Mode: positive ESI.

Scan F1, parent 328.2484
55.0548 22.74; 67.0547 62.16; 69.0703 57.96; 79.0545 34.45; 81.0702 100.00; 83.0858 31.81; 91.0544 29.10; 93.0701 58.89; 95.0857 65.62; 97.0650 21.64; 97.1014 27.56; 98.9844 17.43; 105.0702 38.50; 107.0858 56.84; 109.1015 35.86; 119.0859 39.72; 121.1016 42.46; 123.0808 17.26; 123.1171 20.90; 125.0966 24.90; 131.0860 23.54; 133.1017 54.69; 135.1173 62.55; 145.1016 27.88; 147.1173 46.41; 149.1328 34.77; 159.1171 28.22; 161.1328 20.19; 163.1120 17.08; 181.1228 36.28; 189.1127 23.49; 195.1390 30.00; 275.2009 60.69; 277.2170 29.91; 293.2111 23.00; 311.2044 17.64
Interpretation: Ion formula C18H34NO4+; adduct and structure open. Estimated probability 1.00.
Peak assignments: 293.2111 C18H29O3+ (H2O + NH3 lost); 275.2009 C18H27O2+ (2 H2O + NH3 lost); 195.1390 C12H19O2+ (C6H15NO2 lost); 189.1127 C9H17O4+ (C9H17N lost); 181.1228 C11H17O2+ (C7H17NO2 lost); 163.1120 C11H15O+ (C7H19NO3 lost); 161.1328 C12H17+ (C6H17NO4 lost); 159.1171 C12H15+ (C6H19NO4 lost); 149.1328 C11H17+ (C7H17NO4 lost); 147.1173 C11H15+ (C7H19NO4 lost); 145.1016 C11H13+ (C7H21NO4 lost); 135.1173 C10H15+ (C8H19NO4 lost); 133.1017 C10H13+ (C8H21NO4 lost); 131.0860 C10H11+ (C8H23NO4 lost); 125.0966 C8H13O+; 123.1171 C9H15+; 123.0808 C8H11O+; 121.1016 C9H13+; 119.0859 C9H11+; 109.1015 C8H13+; 107.0858 C8H11+; 105.0702 C8H9+; 97.1014 C7H13+; 97.0650 C6H9O+; 95.0857 C7H11+; 93.0701 C7H9+; 91.0544 C7H7+; 83.0858 C6H11+; 81.0702 C6H9+; 79.0545 C6H7+; 69.0703 C5H9+; 67.0547 C5H7+; 55.0548 C4H7+

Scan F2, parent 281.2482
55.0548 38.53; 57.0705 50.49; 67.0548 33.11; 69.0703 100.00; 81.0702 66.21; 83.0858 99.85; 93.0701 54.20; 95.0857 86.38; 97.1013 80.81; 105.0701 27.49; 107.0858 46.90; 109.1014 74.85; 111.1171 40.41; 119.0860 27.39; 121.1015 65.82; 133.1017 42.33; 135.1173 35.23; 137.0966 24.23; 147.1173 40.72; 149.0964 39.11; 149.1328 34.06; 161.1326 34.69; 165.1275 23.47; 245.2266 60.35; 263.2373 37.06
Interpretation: Ion formula C18H33O2+; adduct and structure open. Class: Fatty Acyls. Estimated probability 1.00.
Peak assignments: 263.2373 C18H31O+ (H2O lost); 245.2266 C18H29+ (2 H2O lost); 165.1275 C11H17O+ (C7H16O lost); 149.1328 C11H17+ (C7H16O2 lost); 149.0964 C10H13O+ (C8H20O lost); 147.1173 C11H15+ (C7H18O2 lost); 137.0966 C9H13O+ (C9H20O lost); 135.1173 C10H15+ (C8H18O2 lost); 133.1017 C10H13+ (C8H20O2 lost); 121.1015 C9H13+ (C9H20O2 lost); 119.0860 C9H11+ (C9H22O2 lost); 111.1171 C8H15+ (C10H18O2 lost); 109.1014 C8H13+ (C10H20O2 lost); 107.0858 C8H11+ (C10H22O2 lost); 105.0701 C8H9+ (C10H24O2 lost); 97.1013 C7H13+ (C11H20O2 lost); 95.0857 C7H11+ (C11H22O2 lost); 93.0701 C7H9+ (C11H24O2 lost); 83.0858 C6H11+ (C12H22O2 lost); 81.0702 C6H9+; 69.0703 C5H9+; 67.0548 C5H7+; 57.0705 C4H9+; 55.0548 C4H7+

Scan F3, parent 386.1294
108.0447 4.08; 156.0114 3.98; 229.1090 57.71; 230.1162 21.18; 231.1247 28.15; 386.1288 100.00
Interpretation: Ion C18H20N5O3S+, likely [M+H]+ of C18H19N5O3S; structure open. Class: Benzene and substituted derivatives. Estimated probability 0.99.
Peak assignments: 386.1288 precursor; 231.1247 C12H15N4O+ (C6H5NO2S lost); 230.1162 C12H14N4O+•; 229.1090 C12H13N4O+ (C6H7NO2S lost); 156.0114 C6H6NO2S+; 108.0447 C6H6NO+
Candidates for C18H19N5O3S [M+H]+, with the chance of each: Nc1ccc(S(=O)(=O)Nc2nc3ccccc3nc2N2CCOCC2)cc1 0.11; not listed 0.89

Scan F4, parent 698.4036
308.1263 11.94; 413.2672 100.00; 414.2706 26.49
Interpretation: No confident match or formula.

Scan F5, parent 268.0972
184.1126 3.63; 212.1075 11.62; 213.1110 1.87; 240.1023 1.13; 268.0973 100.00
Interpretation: Ion formula C16H14NO3+; adduct and structure open. Class: Coumarins and derivatives. Possibly formed in the source. Estimated probability 0.99.
Peak assignments: 268.0973 precursor; 240.1023 C15H14NO2+ (CO lost); 212.1075 C14H14NO+ (C2O2 lost); 184.1126 C13H14N+ (C3O3 lost)

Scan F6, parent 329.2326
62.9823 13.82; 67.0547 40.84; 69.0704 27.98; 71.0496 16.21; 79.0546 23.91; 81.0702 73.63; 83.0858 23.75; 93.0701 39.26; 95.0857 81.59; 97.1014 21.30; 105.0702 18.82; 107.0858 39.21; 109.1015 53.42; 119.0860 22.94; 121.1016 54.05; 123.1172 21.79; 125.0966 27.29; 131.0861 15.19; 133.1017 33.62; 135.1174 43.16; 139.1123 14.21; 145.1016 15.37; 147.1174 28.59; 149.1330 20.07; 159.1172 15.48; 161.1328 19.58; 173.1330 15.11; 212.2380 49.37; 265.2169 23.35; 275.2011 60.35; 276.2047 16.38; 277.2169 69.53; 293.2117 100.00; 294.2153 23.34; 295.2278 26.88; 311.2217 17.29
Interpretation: Ion formula C18H33O5+; adduct and structure open. Class: Fatty Acyls. Estimated probability 1.00.
Peak assignments: 311.2217 C18H31O4+ (H2O lost); 293.2117 C18H29O3+ (2 H2O lost); 275.2011 C18H27O2+ (3 H2O lost); 265.2169 C17H29O2+ (CH2O2 + H2O lost); 173.1330 C13H17+ (C5H16O5 lost); 161.1328 C12H17+ (C6H16O5 lost); 159.1172 C12H15+ (C6H18O5 lost); 149.1330 C11H17+ (C7H16O5 lost); 147.1174 C11H15+ (C7H18O5 lost); 145.1016 C11H13+ (C7H20O5 lost); 139.1123 C9H15O+ (C9H18O4 lost); 135.1174 C10H15+ (C8H18O5 lost); 133.1017 C10H13+ (C8H20O5 lost); 131.0861 C10H11+ (C8H22O5 lost); 125.0966 C8H13O+; 123.1172 C9H15+; 121.1016 C9H13+; 119.0860 C9H11+; 109.1015 C8H13+; 107.0858 C8H11+; 105.0702 C8H9+; 97.1014 C7H13+; 95.0857 C7H11+; 93.0701 C7H9+; 83.0858 C6H11+; 81.0702 C6H9+; 79.0546 C6H7+; 71.0496 C4H7O+; 69.0704 C5H9+; 67.0547 C5H7+

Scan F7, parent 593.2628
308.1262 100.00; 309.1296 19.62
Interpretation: Ion formula C34H38N2NaO6+; adduct and structure open. Estimated probability 0.96.
Peak assignments: 308.1262 C17H19NNaO3+

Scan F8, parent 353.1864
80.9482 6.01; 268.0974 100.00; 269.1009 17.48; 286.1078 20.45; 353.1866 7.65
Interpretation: Ion C21H25N2O3+, likely [M+H]+ of C21H24N2O3; structure open. Estimated probability 0.95.
Peak assignments: 353.1866 precursor; 268.0974 C16H14NO3+ (C5H11N lost)
Candidates for C21H24N2O3 [M+H]+, with the chance of each: O=C(c1cc2cc3c4c(c2oc1=O)CCCN4CCC3)N1CCCCC1 0.40; not listed 0.60

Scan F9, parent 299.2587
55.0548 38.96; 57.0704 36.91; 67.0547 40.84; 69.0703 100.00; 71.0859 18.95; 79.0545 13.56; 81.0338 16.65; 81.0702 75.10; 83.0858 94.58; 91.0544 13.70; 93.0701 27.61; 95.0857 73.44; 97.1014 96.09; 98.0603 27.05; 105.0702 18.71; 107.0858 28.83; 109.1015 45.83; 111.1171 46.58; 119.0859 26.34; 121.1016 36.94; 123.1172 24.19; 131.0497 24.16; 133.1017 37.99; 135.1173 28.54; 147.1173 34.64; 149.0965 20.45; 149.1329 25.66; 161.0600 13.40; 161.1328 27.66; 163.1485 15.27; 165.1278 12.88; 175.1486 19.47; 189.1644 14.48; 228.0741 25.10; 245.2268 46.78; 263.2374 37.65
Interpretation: Ion formula C18H35O3+; adduct and structure open. Estimated probability 1.00.
Peak assignments: 263.2374 C18H31O+ (2 H2O lost); 245.2268 C18H29+ (3 H2O lost); 163.1485 C12H19+ (C6H16O3 lost); 161.1328 C12H17+ (C6H18O3 lost); 149.1329 C11H17+ (C7H18O3 lost); 149.0965 C10H13O+ (C8H22O2 lost); 147.1173 C11H15+ (C7H20O3 lost); 135.1173 C10H15+ (C8H20O3 lost); 133.1017 C10H13+ (C8H22O3 lost); 123.1172 C9H15+ (C9H20O3 lost); 121.1016 C9H13+ (C9H22O3 lost); 119.0859 C9H11+ (C9H24O3 lost); 111.1171 C8H15+ (C10H20O3 lost); 109.1015 C8H13+ (C10H22O3 lost); 107.0858 C8H11+ (C10H24O3 lost); 105.0702 C8H9+ (C10H26O3 lost); 97.1014 C7H13+; 95.0857 C7H11+; 93.0701 C7H9+; 91.0544 C7H7+; 83.0858 C6H11+; 81.0702 C6H9+; 81.0338 C5H5O+; 79.0545 C6H7+; 71.0859 C5H11+; 69.0703 C5H9+; 67.0547 C5H7+; 57.0704 C4H9+; 55.0548 C4H7+

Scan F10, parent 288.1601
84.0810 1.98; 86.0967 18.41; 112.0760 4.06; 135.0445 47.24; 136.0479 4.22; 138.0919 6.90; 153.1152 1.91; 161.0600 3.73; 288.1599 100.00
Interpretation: [M+H]+ of Piperanine (C17H21NO3); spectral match. O=C(C=CCCc1ccc2c(c1)OCO2)N1CCCCC1. Compound class: Organoheterocyclic compounds > Benzodioxoles.
Peak assignments: 288.1599 precursor; 161.0600 C10H9O2+ (C7H13NO lost); 138.0919 C8H12NO+ (C9H10O2 lost); 135.0445 C8H7O2+ methylenedioxybenzyl or methoxybenzoyl; 112.0760 C6H10NO+ (C11H12O2 lost); 86.0967 C5H12N+; 84.0810 C5H10N+ tetrahydropyridinium (piperidine type)

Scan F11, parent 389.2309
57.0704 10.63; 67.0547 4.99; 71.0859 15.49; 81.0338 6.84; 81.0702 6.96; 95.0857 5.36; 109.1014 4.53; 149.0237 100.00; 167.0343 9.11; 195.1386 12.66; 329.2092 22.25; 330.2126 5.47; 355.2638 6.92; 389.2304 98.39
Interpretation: Ion C21H34NaO5+, likely [M+Na]+ of C21H34O5; structure open. Estimated probability 0.98.
Peak assignments: 389.2304 precursor; 329.2092 C19H30NaO3+ (C2H4O2 lost); 195.1386 C12H19O2+ (C9H15NaO3 lost); 167.0343 C8H7O4+; 149.0237 C8H5O3+; 109.1014 C8H13+; 95.0857 C7H11+; 81.0702 C6H9+; 81.0338 C5H5O+; 71.0859 C5H11+; 67.0547 C5H7+; 57.0704 C4H9+

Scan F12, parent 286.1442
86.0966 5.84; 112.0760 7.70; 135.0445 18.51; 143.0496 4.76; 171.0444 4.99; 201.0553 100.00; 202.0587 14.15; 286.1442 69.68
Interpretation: Putatively Piperine (C17H19NO3, [M+H]+): O=C(C=CC=Cc1ccc2c(c1)OCO2)N1CCCCC1 Isomers are not excluded. Compound class: Alkaloids and derivatives.
Peak assignments: 286.1442 precursor; 201.0553 C12H9O3+ (C5H11N lost); 171.0444 C11H7O2+ (C6H13NO lost); 143.0496 C10H7O+ (C7H13NO2 lost); 135.0445 C8H7O2+ (C9H13NO lost); 112.0760 C6H10NO+ (C11H10O2 lost); 86.0966 C5H12N+

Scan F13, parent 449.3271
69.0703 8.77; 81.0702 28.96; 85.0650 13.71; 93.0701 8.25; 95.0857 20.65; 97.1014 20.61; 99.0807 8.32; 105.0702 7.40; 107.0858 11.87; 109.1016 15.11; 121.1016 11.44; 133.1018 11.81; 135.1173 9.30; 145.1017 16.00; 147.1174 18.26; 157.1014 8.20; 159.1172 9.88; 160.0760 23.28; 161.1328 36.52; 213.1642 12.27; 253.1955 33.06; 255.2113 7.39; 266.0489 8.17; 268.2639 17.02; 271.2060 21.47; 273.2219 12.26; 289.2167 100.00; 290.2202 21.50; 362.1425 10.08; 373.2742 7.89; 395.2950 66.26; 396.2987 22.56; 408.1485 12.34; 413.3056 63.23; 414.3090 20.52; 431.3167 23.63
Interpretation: Ion formula C27H45O5+; adduct and structure open. Estimated probability 0.99.
Peak assignments: 431.3167 C27H43O4+ (H2O lost); 413.3056 C27H41O3+ (2 H2O lost); 395.2950 C27H39O2+ (3 H2O lost); 373.2742 C24H37O3+ (C3H8O2 lost); 289.2167 C19H29O2+ (C8H16O3 lost); 273.2219 C19H29O+ (C8H16O4 lost); 271.2060 C19H27O+ (C8H18O4 lost); 255.2113 C19H27+ (C8H18O5 lost); 213.1642 C16H21+; 161.1328 C12H17+; 159.1172 C12H15+; 157.1014 C12H13+; 147.1174 C11H15+; 145.1017 C11H13+; 135.1173 C10H15+; 133.1018 C10H13+; 121.1016 C9H13+; 109.1016 C8H13+; 107.0858 C8H11+; 105.0702 C8H9+; 99.0807 C6H11O+; 97.1014 C7H13+; 95.0857 C7H11+; 93.0701 C7H9+; 85.0650 C5H9O+; 81.0702 C6H9+; 69.0703 C5H9+

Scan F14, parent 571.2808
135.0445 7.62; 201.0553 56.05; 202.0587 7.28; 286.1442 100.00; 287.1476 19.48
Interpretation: Ion formula C34H39N2O6+; adduct and structure open. Class: Benzodioxoles. Estimated probability 1.00.
Peak assignments: 286.1442 C17H20NO3+; 201.0553 C12H9O3+; 135.0445 C8H7O2+

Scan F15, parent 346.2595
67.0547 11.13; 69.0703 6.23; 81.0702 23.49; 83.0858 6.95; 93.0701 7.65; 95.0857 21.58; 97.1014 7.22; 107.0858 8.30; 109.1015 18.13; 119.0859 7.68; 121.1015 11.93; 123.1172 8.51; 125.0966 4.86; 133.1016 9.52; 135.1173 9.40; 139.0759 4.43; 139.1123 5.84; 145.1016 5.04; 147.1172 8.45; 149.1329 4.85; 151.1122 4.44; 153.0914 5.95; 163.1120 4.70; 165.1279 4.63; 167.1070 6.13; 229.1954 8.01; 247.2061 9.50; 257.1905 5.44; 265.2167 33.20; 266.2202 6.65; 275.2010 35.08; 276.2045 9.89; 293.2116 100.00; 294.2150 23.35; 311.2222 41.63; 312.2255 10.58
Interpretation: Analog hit: alprostadil | CCCCCC(O)C=CC1C(O)CC(=O)C1CCCCCCC(=O)O | [M+NH4]+ | delta -26.0157 | -C2H2. 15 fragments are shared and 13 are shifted. Likely C18H32O5, observed as [M+NH4]+. Treat the relationship as a lead only.
Peak assignments: 311.2222 C18H31O4+ (H2O + NH3 lost); 293.2116 C18H29O3+ (2 H2O + NH3 lost); 275.2010 C18H27O2+ (H9NO3 lost); 265.2167 C17H29O2+ (CH7NO3 lost); 257.1905 C18H25O+ (H11NO4 lost); 247.2061 C17H27O+ (CH9NO4 lost); 229.1954 C17H25+ (CH11NO5 lost); 163.1120 C11H15O+ (C7H21NO4 lost); 151.1122 C10H15O+ (C8H21NO4 lost); 147.1172 C11H15+ (C7H21NO5 lost); 145.1016 C11H13+; 135.1173 C10H15+; 133.1016 C10H13+; 123.1172 C9H15+; 121.1015 C9H13+; 119.0859 C9H11+; 109.1015 C8H13+; 107.0858 C8H11+; 97.1014 C7H13+; 95.0857 C7H11+; 93.0701 C7H9+; 83.0858 C6H11+; 81.0702 C6H9+; 69.0703 C5H9+; 67.0547 C5H7+

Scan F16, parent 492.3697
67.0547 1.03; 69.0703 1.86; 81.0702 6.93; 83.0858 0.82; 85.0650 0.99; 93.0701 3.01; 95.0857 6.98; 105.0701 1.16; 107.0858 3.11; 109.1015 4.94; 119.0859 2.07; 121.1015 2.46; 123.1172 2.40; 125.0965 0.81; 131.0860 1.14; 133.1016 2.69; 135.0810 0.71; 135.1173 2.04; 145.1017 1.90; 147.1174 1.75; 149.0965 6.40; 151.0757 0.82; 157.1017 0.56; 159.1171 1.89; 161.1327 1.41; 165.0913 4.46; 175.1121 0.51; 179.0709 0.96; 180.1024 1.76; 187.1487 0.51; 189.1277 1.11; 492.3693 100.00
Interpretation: Ion formula C29H50NO5+; adduct and structure open. Estimated probability 0.98.
Peak assignments: 492.3693 precursor; 189.1277 C13H17O+; 187.1487 C14H19+; 180.1024 C10H14NO2+; 179.0709 C10H11O3+; 175.1121 C12H15O+; 165.0913 C10H13O2+; 161.1327 C12H17+; 159.1171 C12H15+; 157.1017 C12H13+; 151.0757 C9H11O2+; 149.0965 C10H13O+; 147.1174 C11H15+; 145.1017 C11H13+; 135.1173 C10H15+; 135.0810 C9H11O+; 133.1016 C10H13+; 131.0860 C10H11+; 125.0965 C8H13O+; 123.1172 C9H15+; 121.1015 C9H13+; 119.0859 C9H11+; 109.1015 C8H13+; 107.0858 C8H11+; 105.0701 C8H9+; 95.0857 C7H11+; 93.0701 C7H9+; 85.0650 C5H9O+; 83.0858 C6H11+; 81.0702 C6H9+; 69.0703 C5H9+; 67.0547 C5H7+

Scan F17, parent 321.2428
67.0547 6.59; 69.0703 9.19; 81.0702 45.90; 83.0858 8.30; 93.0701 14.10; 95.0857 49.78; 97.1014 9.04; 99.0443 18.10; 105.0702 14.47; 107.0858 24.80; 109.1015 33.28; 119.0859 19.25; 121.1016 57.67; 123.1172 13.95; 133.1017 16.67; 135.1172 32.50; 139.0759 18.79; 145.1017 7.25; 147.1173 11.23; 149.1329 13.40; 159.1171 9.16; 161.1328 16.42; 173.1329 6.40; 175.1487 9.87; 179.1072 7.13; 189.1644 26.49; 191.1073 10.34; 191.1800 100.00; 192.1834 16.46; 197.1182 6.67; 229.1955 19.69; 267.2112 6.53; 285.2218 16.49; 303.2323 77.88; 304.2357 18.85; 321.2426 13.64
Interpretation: Level 3: related to the [M+H]+ ion of Sclareolide, CC1(C)CCCC2(C)C1CCC1(C)OC(=O)CC12, with +C4H6O (+70.0419 Da). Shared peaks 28, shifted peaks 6. Formula C20H32O3, [M+H]+. The scaffold is a hypothesis.
Peak assignments: 321.2426 precursor; 303.2323 C20H31O2+ (H2O lost); 285.2218 C20H29O+ (2 H2O lost); 197.1182 C11H17O3+ (C9H16 lost); 191.1800 C14H23+ (C6H10O3 lost); 191.1073 C12H15O2+ (C8H18O lost); 189.1644 C14H21+ (C6H12O3 lost); 175.1487 C13H19+ (C7H14O3 lost); 173.1329 C13H17+ (C7H16O3 lost); 161.1328 C12H17+ (C8H16O3 lost); 159.1171 C12H15+ (C8H18O3 lost); 149.1329 C11H17+ (C9H16O3 lost); 147.1173 C11H15+ (C9H18O3 lost); 145.1017 C11H13+ (C9H20O3 lost); 139.0759 C8H11O2+ (C12H22O lost); 135.1172 C10H15+ (C10H18O3 lost); 133.1017 C10H13+ (C10H20O3 lost); 123.1172 C9H15+ (C11H18O3 lost); 121.1016 C9H13+; 119.0859 C9H11+; 109.1015 C8H13+; 107.0858 C8H11+; 97.1014 C7H13+; 95.0857 C7H11+; 93.0701 C7H9+; 83.0858 C6H11+; 81.0702 C6H9+; 69.0703 C5H9+; 67.0547 C5H7+

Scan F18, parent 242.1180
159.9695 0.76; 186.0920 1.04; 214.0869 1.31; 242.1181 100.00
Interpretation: Ion C15H16NO2+, likely [M+H]+ of C15H15NO2; structure open. Estimated probability 0.90.
Peak assignments: 242.1181 precursor; 214.0869 C13H12NO2+ (C2H4 lost); 186.0920 C12H12NO+ (C3H4O lost)
